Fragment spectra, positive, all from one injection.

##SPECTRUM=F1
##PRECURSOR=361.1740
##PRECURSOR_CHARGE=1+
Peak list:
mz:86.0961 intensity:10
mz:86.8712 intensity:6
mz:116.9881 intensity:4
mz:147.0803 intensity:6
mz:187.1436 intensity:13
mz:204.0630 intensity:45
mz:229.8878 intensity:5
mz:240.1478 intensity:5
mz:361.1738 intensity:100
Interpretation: Not annotated. Observed at 1.8 min.

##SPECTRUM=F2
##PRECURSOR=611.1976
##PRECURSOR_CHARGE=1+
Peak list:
mz:71.0494 intensity:34 assignment:C4H7O+
mz:85.0285 intensity:39 assignment:C4H5O2+
mz:129.0547 intensity:10 assignment:C6H9O3+
mz:153.0182 intensity:34 assignment:C7H5O4+
mz:171.0287 intensity:15 assignment:C7H7O5+
mz:177.0545 intensity:35 assignment:C10H9O3+
mz:179.0343 intensity:7 assignment:C9H7O4+
mz:195.0285 intensity:24 assignment:C9H7O5+
mz:219.0292 intensity:11 assignment:C11H7O5+
mz:245.0449 intensity:8 assignment:C13H9O5+
mz:263.0543 intensity:13 assignment:C13H11O6+
mz:303.0863 intensity:100 assignment:C16H15O6+
mz:369.0985 intensity:8
mz:413.1253 intensity:8
Interpretation: [M+H]+ of C28H34O15: Neohesperidin, COc1ccc(C2CC(=O)c3c(O)cc(OC4OC(CO)C(O)C(O)C4OC4OC(C)C(O)C(O)C4O)cc3O2)cc1O, or an isomer much like it. Likely class: Flavonoids. (p = 0.95). Observed at 1.6 min.
Structure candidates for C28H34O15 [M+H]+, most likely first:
  0.30 Hesperidin, COc1ccc(C2CC(=O)c3c(O)cc(OC4OC(COC5OC(C)C(O)C(O)C5O)C(O)C(O)C4O)cc3O2)cc1O
  0.15 Neohesperidin, COc1ccc(C2CC(=O)c3c(O)cc(OC4OC(CO)C(O)C(O)C4OC4OC(C)C(O)C(O)C4O)cc3O2)cc1O
  0.55 none of these

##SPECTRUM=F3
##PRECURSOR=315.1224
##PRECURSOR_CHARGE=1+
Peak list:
mz:103.0540 intensity:8 assignment:C8H7+
mz:107.0491 intensity:43 assignment:C7H7O+
mz:121.0284 intensity:100 assignment:C7H5O2+ loss of C11H14O3
mz:121.0643 intensity:8 assignment:C8H9O+ loss of C10H10O4
mz:123.0439 intensity:9 assignment:C7H7O2+ loss of C11H12O3
mz:131.0487 intensity:24 assignment:C9H7O+ loss of C9H12O4
mz:131.0852 intensity:10 assignment:C10H11+ loss of C8H8O5
mz:144.0571 intensity:7
mz:149.0596 intensity:58 assignment:C9H9O2+ loss of C9H10O3
mz:159.0802 intensity:50 assignment:C11H11O+ loss of C7H8O4
mz:162.0549 intensity:10
mz:175.0752 intensity:10 assignment:C11H11O2+ loss of C7H8O3
mz:249.0903 intensity:9 assignment:C17H13O2+ loss of CH6O3
mz:267.1018 intensity:21 assignment:C17H15O3+ loss of CH4O2
Interpretation: Ion C18H19O5+, likely [M+H]+ of C18H18O5; structure open. (p = 0.77). Observed at 1.6 min.
Structure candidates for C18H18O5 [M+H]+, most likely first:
  0.47 O=C(c1ccc(O)cc1)C1COC(c2ccc(O)cc2)C1CO
  0.53 none of these

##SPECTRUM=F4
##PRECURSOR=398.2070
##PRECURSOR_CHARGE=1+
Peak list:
mz:138.0914 intensity:12 assignment:C8H12NO+
mz:190.0866 intensity:5 assignment:C11H12NO2+
mz:199.0865 intensity:10 assignment:C12H11N2O+ loss of C10H17NO3
mz:201.1024 intensity:6 assignment:C12H13N2O+ loss of C10H15NO3
mz:241.0966 intensity:13 assignment:C14H13N2O2+ loss of C8H15NO2
mz:255.1128 intensity:6 assignment:C15H15N2O2+ loss of C7H13NO2
mz:259.1072 intensity:19 assignment:C14H15N2O3+ loss of C8H13NO
mz:260.1164 intensity:5 assignment:C14H16N2O3+•
mz:273.1239 intensity:6 assignment:C15H17N2O3+ loss of C7H11NO
mz:352.1741 intensity:6
mz:353.1864 intensity:5 assignment:C21H25N2O3+ loss of CH3NO
mz:354.1940 intensity:5 assignment:C21H26N2O3+•
mz:381.1805 intensity:12 assignment:C22H25N2O4+ loss of NH3
mz:398.2079 intensity:100 assignment:precursor
Interpretation: Ion C22H28N3O4+, likely [M+H]+ of C22H27N3O4; structure open. Likely class: Tetrapyrroles and derivatives. (p = 0.88). Observed at 1.6 min.

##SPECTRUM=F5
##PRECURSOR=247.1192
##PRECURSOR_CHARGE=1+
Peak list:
mz:159.0916 intensity:25 assignment:C10H11N2+ loss of C2H4N2O2
mz:187.0863 intensity:100 assignment:C11H11N2O+ loss of CH4N2O
mz:204.1128 intensity:10 assignment:C11H14N3O+ loss of HNCO
mz:230.0924 intensity:20 assignment:C12H12N3O2+ loss of NH3
Interpretation: Ion C12H15N4O2+, likely [M+H]+ of C12H14N4O2; structure open. (p = 0.99). Observed at 1.2 min.

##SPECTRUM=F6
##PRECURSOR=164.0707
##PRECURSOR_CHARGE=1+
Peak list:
mz:91.0542 intensity:3
mz:93.0697 intensity:4 assignment:C7H9+ loss of C2HNO2
mz:100.0243 intensity:22
mz:118.0349 intensity:9
mz:119.0853 intensity:8
mz:136.0756 intensity:100 assignment:C8H10NO+ loss of CO
mz:140.0707 intensity:4
mz:140.9818 intensity:5
mz:164.0704 intensity:21 assignment:precursor
Interpretation: The ion is C9H10NO2+. (p = 1.00). Observed at 1.8 min.

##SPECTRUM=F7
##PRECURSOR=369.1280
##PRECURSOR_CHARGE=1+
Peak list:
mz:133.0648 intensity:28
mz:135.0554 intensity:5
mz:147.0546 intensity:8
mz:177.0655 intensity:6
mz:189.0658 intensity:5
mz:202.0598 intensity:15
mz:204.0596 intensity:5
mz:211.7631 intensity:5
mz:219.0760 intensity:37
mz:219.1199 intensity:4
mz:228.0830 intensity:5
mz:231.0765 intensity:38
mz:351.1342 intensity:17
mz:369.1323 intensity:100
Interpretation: Not annotated. Observed at 1.1 min.

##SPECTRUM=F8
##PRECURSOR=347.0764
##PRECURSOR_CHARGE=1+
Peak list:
mz:72.0815 intensity:3
mz:87.0444 intensity:6 assignment:C4H7O2+
mz:89.0597 intensity:14
mz:111.0447 intensity:3
mz:133.0856 intensity:3
mz:173.1288 intensity:6
mz:289.0353 intensity:6
mz:314.0418 intensity:15 assignment:C16H10O7+•
mz:317.0290 intensity:100 assignment:C15H9O8+ loss of C2H6
mz:332.0527 intensity:31 assignment:C16H12O8+•
mz:347.0759 intensity:94 assignment:precursor
Interpretation: [M+H]+ of C17H14O8: COc1c(O)c(OC)c2oc(-c3ccc(O)c(O)c3)cc(=O)c2c1O, or an isomer much like it. Likely class: Flavonoids. (p = 0.93). Observed at 1.2 min.

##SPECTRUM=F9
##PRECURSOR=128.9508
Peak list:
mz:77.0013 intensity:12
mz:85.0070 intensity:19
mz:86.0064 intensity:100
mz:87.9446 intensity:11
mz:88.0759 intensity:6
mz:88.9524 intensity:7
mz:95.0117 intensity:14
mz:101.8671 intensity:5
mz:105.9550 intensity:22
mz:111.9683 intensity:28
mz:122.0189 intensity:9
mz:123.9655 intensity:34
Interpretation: No annotation. Observed at 1.6 min.

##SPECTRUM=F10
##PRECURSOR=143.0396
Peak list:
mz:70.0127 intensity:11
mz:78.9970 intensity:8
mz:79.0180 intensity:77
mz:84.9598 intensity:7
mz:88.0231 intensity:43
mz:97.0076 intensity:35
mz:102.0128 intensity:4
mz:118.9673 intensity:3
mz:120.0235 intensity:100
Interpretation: Unknown. Observed at 1.7 min.

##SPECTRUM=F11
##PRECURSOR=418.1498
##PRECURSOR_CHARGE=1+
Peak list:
mz:83.0491 intensity:8 assignment:C5H7O+
mz:91.0543 intensity:4
mz:108.0443 intensity:16 assignment:C6H6NO+
mz:111.0444 intensity:6 assignment:C6H7O2+
mz:119.0492 intensity:11 assignment:C8H7O+
mz:126.0549 intensity:63 assignment:C6H8NO2+
mz:147.0439 intensity:100 assignment:C9H7O2+
mz:207.1409 intensity:4
mz:246.7236 intensity:4
mz:293.1017 intensity:15 assignment:C15H17O6+ loss of C6H7NO2
mz:301.1881 intensity:3
Interpretation: The ion is C21H24NO8+. (p = 0.98). Observed at 1.2 min.

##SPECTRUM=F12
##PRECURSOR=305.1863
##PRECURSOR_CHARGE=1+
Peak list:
mz:95.0855 intensity:9 assignment:C7H11+
mz:108.0808 intensity:8 assignment:C7H10N+ loss of C10H15NO3
mz:120.0807 intensity:5 assignment:C8H10N+ loss of C9H15NO3
mz:124.0758 intensity:11 assignment:C7H10NO+ loss of C10H15NO2
mz:138.0910 intensity:15 assignment:C8H12NO+ loss of C9H13NO2
mz:162.0913 intensity:6 assignment:C10H12NO+ loss of C7H13NO2
mz:166.0859 intensity:22 assignment:C9H12NO2+ loss of C8H13NO
mz:168.1012 intensity:5 assignment:C9H14NO2+ loss of C8H11NO
mz:180.1017 intensity:100 assignment:C10H14NO2+ loss of C7H11NO
mz:245.1282 intensity:6 assignment:C14H17N2O2+ loss of C3H8O
mz:245.1651 intensity:9 assignment:C15H21N2O+ loss of C2H4O2
mz:253.8807 intensity:5
mz:287.1389 intensity:8
mz:305.1853 intensity:12 assignment:precursor
Interpretation: The ion is C17H25N2O3+. (p = 0.98). Observed at 1.8 min.

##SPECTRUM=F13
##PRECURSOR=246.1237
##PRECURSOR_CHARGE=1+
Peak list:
mz:159.0916 intensity:19 assignment:C10H11N2+ loss of C3H5NO2
mz:187.0864 intensity:100 assignment:C11H11N2O+ loss of C2H5NO
mz:204.1130 intensity:20 assignment:C11H14N3O+ loss of C2H2O
mz:246.1237 intensity:18 assignment:precursor
Interpretation: Ion C13H16N3O2+, likely [M+H]+ of C13H15N3O2; structure open. (p = 0.99). Observed at 1.7 min.
Structure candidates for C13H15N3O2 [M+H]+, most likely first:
  0.04 N-(1,5-dimethyl-2-oxo-3H-1,4-benzodiazepin-3-yl)acetamide, CC(=O)NC1N=C(C)c2ccccc2N(C)C1=O
  0.04 CC(=O)NC1CC2C(=O)Nc3ccccc3N2C1
  0.03 4-Acetamidoantipyrine, CC(=O)Nc1c(C)n(C)n(-c2ccccc2)c1=O
  0.89 none of these

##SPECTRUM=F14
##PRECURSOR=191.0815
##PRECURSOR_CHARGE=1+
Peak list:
mz:91.0541 intensity:1 assignment:C7H7+ loss of C3H4N2O2
mz:105.9628 intensity:1
mz:116.0493 intensity:1 assignment:C8H6N+ loss of C2H5NO2
mz:116.9660 intensity:2
mz:118.0650 intensity:8 assignment:C8H8N+ loss of C2H3NO2
mz:139.9820 intensity:2
mz:145.0760 intensity:11 assignment:C9H9N2+ loss of CH2O2
mz:167.9767 intensity:2
mz:173.0709 intensity:19 assignment:C10H9N2O+ loss of H2O
mz:191.0814 intensity:100 assignment:precursor
Interpretation: Ion C10H11N2O2+, likely [M+H]+ of C10H10N2O2; structure open. (p = 0.89). Observed at 1.2 min.

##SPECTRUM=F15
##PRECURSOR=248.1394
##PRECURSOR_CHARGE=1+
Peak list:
mz:84.9604 intensity:3
mz:146.0837 intensity:3
mz:147.0915 intensity:19 assignment:C9H11N2+ loss of C4H7NO2
mz:161.1073 intensity:30 assignment:C10H13N2+ loss of C3H5NO2
mz:176.0947 intensity:5
mz:177.1024 intensity:10 assignment:C10H13N2O+ loss of C3H5NO
mz:188.1176 intensity:7 assignment:C11H14N3+ loss of C2H4O2
mz:189.1021 intensity:100 assignment:C11H13N2O+ loss of C2H5NO
mz:206.1287 intensity:28 assignment:C11H16N3O+ loss of C2H2O
mz:224.9275 intensity:8
mz:231.1129 intensity:54 assignment:C13H15N2O2+ loss of NH3
mz:248.1398 intensity:14 assignment:precursor
Interpretation: Ion C13H18N3O2+, likely [M+H]+ of C13H17N3O2; structure open. (p = 0.86). Observed at 1.6 min.

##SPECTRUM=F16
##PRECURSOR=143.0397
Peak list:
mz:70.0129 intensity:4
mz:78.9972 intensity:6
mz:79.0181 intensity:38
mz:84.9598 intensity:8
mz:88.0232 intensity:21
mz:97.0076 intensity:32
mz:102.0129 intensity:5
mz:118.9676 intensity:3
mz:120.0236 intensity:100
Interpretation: Unknown. Observed at 1.2 min.

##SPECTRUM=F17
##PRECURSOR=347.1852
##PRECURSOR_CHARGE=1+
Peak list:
mz:91.0539 intensity:5 assignment:C7H7+
mz:93.0697 intensity:6 assignment:C7H9+
mz:105.0698 intensity:5 assignment:C8H9+
mz:107.0486 intensity:4
mz:119.0853 intensity:4 assignment:C9H11+
mz:137.0595 intensity:11 assignment:C8H9O2+
mz:145.1009 intensity:5 assignment:C11H13+
mz:147.0440 intensity:100 assignment:C9H7O2+
mz:161.0596 intensity:21 assignment:C10H9O2+ loss of C10H18O3
mz:181.1015 intensity:3
mz:213.0913 intensity:4 assignment:C14H13O2+ loss of C6H14O3
mz:255.1366 intensity:4
mz:293.1537 intensity:5 assignment:C20H21O2+ loss of 3 H2O
mz:347.1846 intensity:71 assignment:precursor
Interpretation: The ion is C20H27O5+. (p = 1.00). Observed at 1.6 min.

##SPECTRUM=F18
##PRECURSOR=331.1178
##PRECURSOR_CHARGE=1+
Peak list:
mz:81.0700 intensity:4 assignment:C6H9+
mz:121.0644 intensity:7 assignment:C8H9O+
mz:123.0439 intensity:22 assignment:C7H7O2+
mz:149.0596 intensity:100 assignment:C9H9O2+ loss of C9H10O4
mz:161.0597 intensity:9 assignment:C10H9O2+ loss of C8H10O4
mz:165.0546 intensity:9 assignment:C9H9O3+ loss of C9H10O3
mz:295.0970 intensity:10 assignment:C18H15O4+ loss of 2 H2O
mz:313.1064 intensity:18 assignment:C18H17O5+ loss of H2O
mz:331.1164 intensity:3 assignment:precursor
Interpretation: Ion C18H19O6+, likely [M+H]+ of C18H18O6; structure open. Likely class: Furanoid lignans. (p = 0.99). Observed at 1.2 min.
Structure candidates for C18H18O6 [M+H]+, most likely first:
  0.13 3,4-bis[(3,4-dihydroxyphenyl)methyl]oxolan-2-one, O=C1OCC(Cc2ccc(O)c(O)c2)C1Cc1ccc(O)c(O)c1
  0.06 O=C1OCC(Cc2cc(O)cc(O)c2)C1Cc1cc(O)cc(O)c1 (in silico)
  0.81 none of these

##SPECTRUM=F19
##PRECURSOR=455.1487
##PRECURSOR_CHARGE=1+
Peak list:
mz:86.0966 intensity:4
mz:107.0491 intensity:100 assignment:C7H7O+
mz:111.0440 intensity:4 assignment:C6H7O2+
mz:116.1464 intensity:3
mz:123.0438 intensity:9 assignment:C7H7O2+
mz:133.0646 intensity:6 assignment:C9H9O+
mz:199.0744 intensity:8 assignment:C13H11O2+
mz:239.0700 intensity:17 assignment:C15H11O3+
mz:251.0703 intensity:11 assignment:C16H11O3+
mz:255.0653 intensity:8 assignment:C15H11O4+
mz:267.0652 intensity:23 assignment:C16H11O4+ loss of C12H12O2
mz:349.1065 intensity:19 assignment:C21H17O5+ loss of C7H6O
mz:358.7105 intensity:4
mz:361.1067 intensity:43 assignment:C22H17O5+ loss of C6H6O
Interpretation: Ion C28H23O6+, likely [M+H]+ of C28H22O6; structure open. (p = 0.99). Observed at 1.7 min.
Structure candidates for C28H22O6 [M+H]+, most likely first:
  0.36 Ampelopsin F, Oc1ccc(C2c3c(O)cc(O)cc3C3c4c(O)cc(O)cc4C2C3c2ccc(O)cc2)cc1
  0.19 Oc1ccc(CC2=C(c3cc(O)cc(O)c3)C(c3ccc(O)cc3)c3c(O)cc(O)cc32)cc1
  0.17 Pallidol, Oc1ccc(C2c3c(O)cc(O)cc3C3C(c4ccc(O)cc4)c4c(O)cc(O)cc4C23)cc1
  0.05 Ampelopsin D, Oc1ccc(C=C2c3cc(O)cc(O)c3C(c3cc(O)cc(O)c3)C2c2ccc(O)cc2)cc1
  0.03 Oc1ccc(C2c3cc(O)cc(O)c3C3C(c4ccc(O)cc4)c4cc(O)cc(O)c4C23)cc1
  0.20 none of these

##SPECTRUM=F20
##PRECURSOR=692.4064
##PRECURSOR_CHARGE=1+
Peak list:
mz:83.0492 intensity:10 assignment:C5H7O+
mz:87.0441 intensity:31 assignment:C4H7O2+
mz:89.0597 intensity:100 assignment:C4H9O2+
mz:99.0441 intensity:30 assignment:C5H7O2+
mz:111.0440 intensity:14 assignment:C6H7O2+
mz:125.0596 intensity:8 assignment:C7H9O2+
mz:129.0541 intensity:5 assignment:C6H9O3+
mz:131.0706 intensity:5 assignment:C6H11O3+
mz:133.0860 intensity:47
mz:155.0705 intensity:20 assignment:C8H11O3+
mz:173.0803 intensity:6 assignment:C8H13O4+
mz:177.1116 intensity:14 assignment:C8H17O4+
mz:199.0949 intensity:6
mz:675.3768 intensity:10
Interpretation: Ion C30H62NO16+, likely [M+NH4]+ of C30H58O16; structure open. (p = 0.97). Observed at 1.1 min.

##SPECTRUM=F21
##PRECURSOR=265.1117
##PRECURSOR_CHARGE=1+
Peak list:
mz:81.0450 intensity:7 assignment:C4H5N2+ loss of C8H12N2OS
mz:107.0491 intensity:28 assignment:C7H7O+ loss of C5H10N4S
mz:121.0647 intensity:8 assignment:C8H9O+ loss of C4H8N4S
mz:122.0712 intensity:100 assignment:C6H8N3+ loss of C6H9NOS
mz:133.0645 intensity:11 assignment:C9H9O+ loss of C3H8N4S
mz:144.0477 intensity:24 assignment:C6H10NOS+ loss of C6H7N3
mz:171.0796 intensity:4
mz:206.0834 intensity:5
mz:236.0839 intensity:3
mz:247.0865 intensity:4
mz:250.0979 intensity:3
Interpretation: The ion is C12H17N4OS+. Likely class: Diazines. (p = 1.00). Observed at 1.5 min.

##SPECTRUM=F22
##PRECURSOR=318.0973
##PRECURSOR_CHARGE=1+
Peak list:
mz:123.0440 intensity:100 assignment:C7H7O2+ loss of C9H9NO4
mz:136.0394 intensity:23 assignment:C7H6NO2+ loss of C9H10O4
mz:137.0600 intensity:4 assignment:C8H9O2+ loss of C8H7NO4
mz:154.0497 intensity:12 assignment:C7H8NO3+ loss of C9H8O3
mz:165.0546 intensity:24 assignment:C9H9O3+ loss of C7H7NO3
mz:318.0968 intensity:4 assignment:precursor
Interpretation: Ion C16H16NO6+, likely [M+H]+ of C16H15NO6; structure open. Likely class: Benzene and substituted derivatives. (p = 0.99). Observed at 1.4 min.
Structure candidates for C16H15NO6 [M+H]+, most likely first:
  0.29 O=C(CCc1ccc(O)c(O)c1)Nc1ccc(O)cc1C(=O)O
  0.71 none of these

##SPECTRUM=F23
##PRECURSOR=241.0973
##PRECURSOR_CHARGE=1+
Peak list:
mz:154.0648 intensity:3
mz:181.0758 intensity:11 assignment:C12H9N2+ loss of C2H4O2
mz:199.0864 intensity:100 assignment:C12H11N2O+ loss of C2H2O
mz:227.0814 intensity:61 assignment:C13H11N2O2+ loss of CH2
mz:241.0971 intensity:27 assignment:precursor
Interpretation: Ion C14H13N2O2+, likely [M+H]+ of C14H12N2O2; structure open. (p = 1.00). Observed at 1.8 min.
Structure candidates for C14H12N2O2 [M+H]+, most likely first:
  0.10 COC(=O)c1cc2c([nH]c3ccccc32)c(C)n1
  0.90 none of these

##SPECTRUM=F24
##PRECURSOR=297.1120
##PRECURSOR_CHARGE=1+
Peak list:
mz:107.0491 intensity:100 assignment:C7H7O+ loss of C11H10O3
mz:121.0284 intensity:26 assignment:C7H5O2+ loss of C11H12O2
mz:159.0801 intensity:8 assignment:C11H11O+ loss of C7H6O3
mz:176.9384 intensity:4
mz:232.9283 intensity:9
mz:250.9388 intensity:6
mz:267.1016 intensity:13 assignment:C17H15O3+ loss of CH2O
mz:297.1112 intensity:17 assignment:precursor
Interpretation: The ion is C18H17O4+. (p = 1.00). Observed at 1.6 min.

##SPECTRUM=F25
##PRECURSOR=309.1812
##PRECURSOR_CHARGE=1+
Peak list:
mz:83.0856 intensity:52 assignment:C6H11+
mz:126.0912 intensity:100 assignment:C7H12NO+ loss of C9H13NO3
mz:138.0914 intensity:13 assignment:C8H12NO+ loss of C8H13NO3
mz:166.0861 intensity:43 assignment:C9H12NO2+ loss of C7H13NO2
mz:184.0969 intensity:8 assignment:C9H14NO3+ loss of C7H11NO
mz:291.1701 intensity:77 assignment:C16H23N2O3+ loss of H2O
mz:292.2782 intensity:3
Interpretation: C16H25N2O4+ fits the precursor and fragments; [M+H]+ of C16H24N2O4. Structure not assigned. Observed at 1.6 min.

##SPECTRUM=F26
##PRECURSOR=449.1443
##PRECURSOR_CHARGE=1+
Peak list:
mz:71.0494 intensity:36 assignment:C4H7O+
mz:85.0285 intensity:49 assignment:C4H5O2+
mz:135.0441 intensity:30 assignment:C8H7O2+
mz:153.0182 intensity:23 assignment:C7H5O4+
mz:177.0545 intensity:48 assignment:C10H9O3+
mz:183.0287 intensity:20 assignment:C8H7O5+
mz:195.0287 intensity:99 assignment:C9H7O5+
mz:203.0338 intensity:19 assignment:C11H7O4+
mz:219.0284 intensity:38 assignment:C11H7O5+
mz:245.0442 intensity:67 assignment:C13H9O5+
mz:263.0550 intensity:100 assignment:C13H11O6+ loss of C9H14O4
mz:287.0550 intensity:31 assignment:C15H11O6+ loss of C7H14O4
mz:303.0858 intensity:46 assignment:C16H15O6+ loss of C6H10O4
mz:413.1227 intensity:23 assignment:C22H21O8+ loss of 2 H2O
Interpretation: The ion is C22H25O10+. Likely class: Flavonoids. (p = 1.00). Observed at 1.6 min.

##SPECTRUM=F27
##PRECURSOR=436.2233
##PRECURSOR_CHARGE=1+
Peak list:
mz:98.0598 intensity:6 assignment:C5H8NO+
mz:113.0707 intensity:4 assignment:C5H9N2O+
mz:149.0230 intensity:3 assignment:C8H5O3+
mz:155.1178 intensity:11 assignment:C8H15N2O+
mz:171.0433 intensity:5 assignment:C11H7O2+
mz:198.1229 intensity:6 assignment:C9H16N3O2+
mz:219.0802 intensity:7 assignment:C16H11O+
mz:237.0910 intensity:6 assignment:C16H13O2+ loss of C9H17N3O2
mz:247.0751 intensity:8 assignment:C17H11O2+ loss of C8H19N3O2
mz:265.0858 intensity:26 assignment:C17H13O3+ loss of C8H17N3O
mz:291.0648 intensity:6 assignment:C18H11O4+ loss of C7H19N3
mz:322.1433 intensity:22 assignment:C20H20NO3+ loss of C5H10N2O
mz:348.1248 intensity:6
mz:436.2229 intensity:100 assignment:precursor
Interpretation: Ion C25H30N3O4+, likely [M+H]+ of C25H29N3O4; structure open. (p = 0.92). Observed at 1.5 min.
Structure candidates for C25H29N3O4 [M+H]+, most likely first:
  0.16 Cadabicine, O=C1C=Cc2ccc(O)c(c2)Oc2ccc(cc2)C=CC(=O)NCCCNCCCCN1
  0.03 O=C1C=Cc2ccc(cc2)Oc2cc(ccc2O)C=CC(=O)NCCCNCCCCN1 (in silico)
  0.81 none of these

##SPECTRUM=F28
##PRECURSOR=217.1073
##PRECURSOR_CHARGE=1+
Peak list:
mz:83.0492 intensity:34 assignment:C5H7O+ loss of C5H10O4
mz:85.0648 intensity:5 assignment:C5H9O+ loss of C5H8O4
mz:87.0440 intensity:5 assignment:C4H7O2+ loss of C6H10O3
mz:89.0235 intensity:4 assignment:C3H5O3+ loss of C7H12O2
mz:89.0598 intensity:9 assignment:C4H9O2+ loss of C6H8O3
mz:101.0598 intensity:18 assignment:C5H9O2+ loss of C5H8O3
mz:111.0439 intensity:66 assignment:C6H7O2+ loss of C4H10O3
mz:113.0594 intensity:6 assignment:C6H9O2+ loss of C4H8O3
mz:127.0750 intensity:9 assignment:C7H11O2+ loss of C3H6O3
mz:129.0546 intensity:31 assignment:C6H9O3+ loss of C4H8O2
mz:155.0701 intensity:100 assignment:C8H11O3+ loss of C2H6O2
mz:173.0807 intensity:67 assignment:C8H13O4+ loss of C2H4O
mz:199.0961 intensity:8 assignment:C10H15O4+ loss of H2O
mz:217.1069 intensity:62 assignment:precursor
Interpretation: The ion is C10H17O5+. (p = 0.99). Observed at 1.3 min.

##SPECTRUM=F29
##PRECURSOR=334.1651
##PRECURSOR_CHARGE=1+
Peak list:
mz:95.0488 intensity:4
mz:107.0491 intensity:45 assignment:C7H7O+
mz:133.0646 intensity:61 assignment:C9H9O+
mz:145.0648 intensity:13 assignment:C10H9O+ loss of C8H15NO4
mz:161.0599 intensity:12 assignment:C10H9O2+ loss of C8H15NO3
mz:187.0749 intensity:24 assignment:C12H11O2+ loss of C6H13NO3
mz:205.0858 intensity:12 assignment:C12H13O3+ loss of C6H11NO2
mz:239.1071 intensity:5 assignment:C16H15O2+ loss of C2H9NO3
mz:254.0686 intensity:4
mz:263.1063 intensity:19 assignment:C18H15O2+ loss of H9NO3
mz:281.1170 intensity:100 assignment:C18H17O3+ loss of 2 H2O + NH3
Interpretation: The ion is C18H24NO5+. (p = 1.00). Observed at 1.6 min.

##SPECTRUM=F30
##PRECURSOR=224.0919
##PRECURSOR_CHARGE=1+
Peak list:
mz:71.0493 intensity:17 assignment:C4H7O+ loss of C7H7NO3
mz:108.0443 intensity:17 assignment:C6H6NO+ loss of C5H8O3
mz:113.9636 intensity:25
mz:131.9739 intensity:9
mz:136.0392 intensity:97 assignment:C7H6NO2+ loss of C4H8O2
mz:141.9582 intensity:9
mz:154.0498 intensity:16 assignment:C7H8NO3+ loss of C4H6O
mz:155.9744 intensity:20
mz:159.9688 intensity:12
mz:168.0368 intensity:7
mz:177.9562 intensity:12
mz:200.9725 intensity:10
mz:206.0810 intensity:77 assignment:C11H12NO3+ loss of H2O
mz:224.0917 intensity:100 assignment:precursor
Interpretation: Ion C11H14NO4+, likely [M+H]+ of C11H13NO4; structure open. Likely class: Benzene and substituted derivatives. (p = 0.95). Observed at 1.7 min.
Structure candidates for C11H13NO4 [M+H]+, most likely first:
  0.47 5-(butanoylamino)-2-hydroxybenzoic acid, CCCC(=O)Nc1ccc(O)c(C(=O)O)c1
  0.07 2-hydroxy-5-(2-methylpropanoylamino)benzoic acid, CC(C)C(=O)Nc1ccc(O)c(C(=O)O)c1
  0.46 none of these

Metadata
The study covers: Homo sapiens, Solanum lycopersicum
Acquired on: Q Exactive
Extract: 70/30 methanol/water, SPE
Material: human fecal extract
Group: mixture percent fecal 1_fecal 2_tomato_serum: 100_0_0_0
Method: C18 chromatography, positive mode, Q Exactive
Dataset: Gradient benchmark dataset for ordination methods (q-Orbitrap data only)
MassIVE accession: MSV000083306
